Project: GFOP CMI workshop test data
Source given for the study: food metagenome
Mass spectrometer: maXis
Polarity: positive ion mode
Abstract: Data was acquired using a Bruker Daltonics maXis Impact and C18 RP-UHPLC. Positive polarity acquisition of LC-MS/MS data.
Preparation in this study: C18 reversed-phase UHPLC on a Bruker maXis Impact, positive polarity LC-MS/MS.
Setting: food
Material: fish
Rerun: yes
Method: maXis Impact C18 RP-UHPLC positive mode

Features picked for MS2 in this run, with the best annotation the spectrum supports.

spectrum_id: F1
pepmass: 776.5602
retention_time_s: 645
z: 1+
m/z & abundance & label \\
184.073 & 1000 &  \\
185.077 & 82 &  \\
294.315 & 33 &  \\
307.298 & 67 & C21H39O+ \\
385.272 & 444 &  \\
386.277 & 110 &  \\
392.292 & 84 & C20H43NO4P+ \\
635.514 & 39 &  \\
636.513 & 25 &  \\
Assignment: Composition C45H79NO7P+; not identified further. Class: Glycerophospholipids.

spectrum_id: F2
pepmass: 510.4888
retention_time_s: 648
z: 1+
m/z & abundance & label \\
252.268 & 138 & C17H34N+ \\
253.270 & 38 &  \\
264.268 & 1000 & C18H34N+ \\
265.274 & 247 &  \\
282.277 & 115 &  \\
492.545 & 31 &  \\
507.325 & 41 &  \\
507.532 & 32 &  \\
508.541 & 49 &  \\
508.583 & 160 &  \\
Assignment: Lipid: Cer 18:1;O2/14:0 (C32H63NO3, [M+H]+). Double-bond positions are not determined.

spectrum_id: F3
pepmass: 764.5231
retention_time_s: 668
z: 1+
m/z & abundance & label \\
117.071 & 22 &  \\
119.085 & 25 &  \\
145.100 & 27 &  \\
184.073 & 185 &  \\
239.238 & 59 &  \\
282.277 & 30 &  \\
313.273 & 46 & C19H37O3+ \\
354.281 & 49 & C24H36NO+ \\
385.272 & 43 &  \\
623.503 & 1000 & C41H67O4+ \\
624.507 & 502 &  \\
625.510 & 99 &  \\
626.512 & 21 &  \\
627.534 & 24 &  \\
Assignment: Composition C43H75NO8P+; not identified further. Class: Glycerophospholipids.

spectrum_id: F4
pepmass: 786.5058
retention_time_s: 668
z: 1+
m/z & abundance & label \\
120.966 & 191 &  \\
164.009 & 555 & C2H8NNaO4P+ \\
184.073 & 934 &  \\
415.219 & 68 &  \\
433.241 & 101 &  \\
487.225 & 83 &  \\
623.507 & 325 &  \\
624.507 & 122 &  \\
645.486 & 1000 &  \\
646.487 & 433 &  \\
647.499 & 114 &  \\
743.462 & 516 & C41H69NaO8P+ (C2H5N lost) \\
744.470 & 215 & C41H70NaO8P+• \\
786.502 & 815 & C43H74NNaO8P+ (precursor) \\
Assignment: Composition C43H74NNaO8P+; not identified further. Class: Glycerophospholipids.

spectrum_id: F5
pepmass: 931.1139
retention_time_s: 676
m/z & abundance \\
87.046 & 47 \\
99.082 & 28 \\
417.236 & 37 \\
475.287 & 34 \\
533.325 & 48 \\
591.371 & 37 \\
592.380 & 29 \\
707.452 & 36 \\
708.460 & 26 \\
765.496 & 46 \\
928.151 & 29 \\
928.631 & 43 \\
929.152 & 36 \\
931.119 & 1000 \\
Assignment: Unknown.

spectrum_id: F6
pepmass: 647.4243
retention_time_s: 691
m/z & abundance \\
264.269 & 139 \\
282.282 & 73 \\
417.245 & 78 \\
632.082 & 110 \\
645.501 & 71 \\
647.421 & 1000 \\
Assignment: No confident match or formula.

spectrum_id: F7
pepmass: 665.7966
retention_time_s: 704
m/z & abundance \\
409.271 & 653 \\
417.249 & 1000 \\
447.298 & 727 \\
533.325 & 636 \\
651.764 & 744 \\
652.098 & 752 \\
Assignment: Unassigned.

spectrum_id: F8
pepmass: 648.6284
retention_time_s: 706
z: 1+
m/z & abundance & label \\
252.268 & 117 & C17H34N+ \\
253.271 & 21 &  \\
264.268 & 1000 & C18H34N+ \\
265.271 & 186 &  \\
266.277 & 20 &  \\
282.279 & 171 & C18H36NO+ \\
283.280 & 28 &  \\
612.610 & 39 &  \\
630.617 & 96 & C42H80NO2+ (H2O lost) \\
631.623 & 45 &  \\
632.627 & 21 &  \\
Assignment: ceramide; Cer 18:1;O2/24:1; C42H81NO3; [M+H]+.

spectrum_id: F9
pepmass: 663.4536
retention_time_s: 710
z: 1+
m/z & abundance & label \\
383.140 & 41 & C22H24O4P+ \\
439.203 & 336 & C26H32O4P+ \\
440.206 & 81 &  \\
495.266 & 1000 & C30H40O4P+ \\
496.189 & 29 &  \\
496.269 & 373 &  \\
497.275 & 45 &  \\
551.328 & 871 & C34H48O4P+ \\
552.331 & 279 &  \\
553.336 & 65 &  \\
607.391 & 469 & C38H56O4P+ (C4H8 lost) \\
608.392 & 194 &  \\
609.400 & 37 &  \\
663.452 & 201 & C42H64O4P+ (precursor) \\
Assignment: [M+H]+ of Tris(2,4-di-tert-butylphenyl)phosphate (C42H63O4P); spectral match. C(C)(C)(C)c1ccc(OP(=O)(Oc2ccc(C(C)(C)C)cc2C(C)(C)C)Oc2ccc(C(C)(C)C)cc2C(C)(C)C)c(C(C)(C)C)c1. Class: Organic acids and derivatives / Organic phosphoric acids and derivatives.

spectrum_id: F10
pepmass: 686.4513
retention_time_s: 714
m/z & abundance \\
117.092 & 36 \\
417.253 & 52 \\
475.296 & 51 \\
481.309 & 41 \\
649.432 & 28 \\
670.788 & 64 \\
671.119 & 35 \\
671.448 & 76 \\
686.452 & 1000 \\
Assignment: Unknown.

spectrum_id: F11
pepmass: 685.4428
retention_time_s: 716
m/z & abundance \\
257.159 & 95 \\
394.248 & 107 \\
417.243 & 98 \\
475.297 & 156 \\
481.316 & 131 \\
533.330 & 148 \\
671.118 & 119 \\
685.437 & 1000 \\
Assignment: Not annotated.

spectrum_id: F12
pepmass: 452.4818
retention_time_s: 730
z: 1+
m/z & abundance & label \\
115.963 & 18 &  \\
200.202 & 102 & C12H26NO+ \\
228.231 & 49 & C14H30NO+ \\
256.263 & 22 & C16H34NO+ \\
284.292 & 21 &  \\
452.484 & 1000 & C30H62NO+ (precursor) \\
Assignment: Composition C30H62NO+; not identified further. Class: Fatty Acyls.
Structure candidates for C30H61NO [M+H]+, most likely first: N-octadecyldodecanamide, CCCCCCCCCCCCCCCCCCNC(=O)CCCCCCCCCCC: 33%; N-hexadecyltetradecanamide, CCCCCCCCCCCCCCCCNC(=O)CCCCCCCCCCCCC: 7%; N-dodecyloctadecanamide, CCCCCCCCCCCCCCCCCC(=O)NCCCCCCCCCCCC: 4%; none of these: 56%

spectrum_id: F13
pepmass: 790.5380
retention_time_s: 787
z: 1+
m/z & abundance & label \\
164.008 & 52 &  \\
184.073 & 1000 &  \\
185.075 & 56 &  \\
265.251 & 34 &  \\
339.288 & 44 & C21H39O3+ \\
354.277 & 37 &  \\
385.274 & 34 &  \\
646.488 & 65 &  \\
649.519 & 811 & C43H69O4+ \\
650.523 & 418 &  \\
651.528 & 116 &  \\
744.464 & 40 &  \\
787.509 & 53 &  \\
788.513 & 41 &  \\
Assignment: Composition C45H77NO8P+; not identified further. Class: Glycerophospholipids.

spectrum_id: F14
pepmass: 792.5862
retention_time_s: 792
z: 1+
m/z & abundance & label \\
184.073 & 1000 &  \\
185.076 & 96 &  \\
339.289 & 21 &  \\
605.552 & 108 & C39H73O4+ \\
606.555 & 45 &  \\
649.520 & 190 &  \\
650.522 & 90 &  \\
651.524 & 33 &  \\
792.586 & 65 & C46H83NO7P+ (precursor) \\
Assignment: [M+H]+ of PC O-38:6, C46H82NO7P (rule-based lipid annotation).
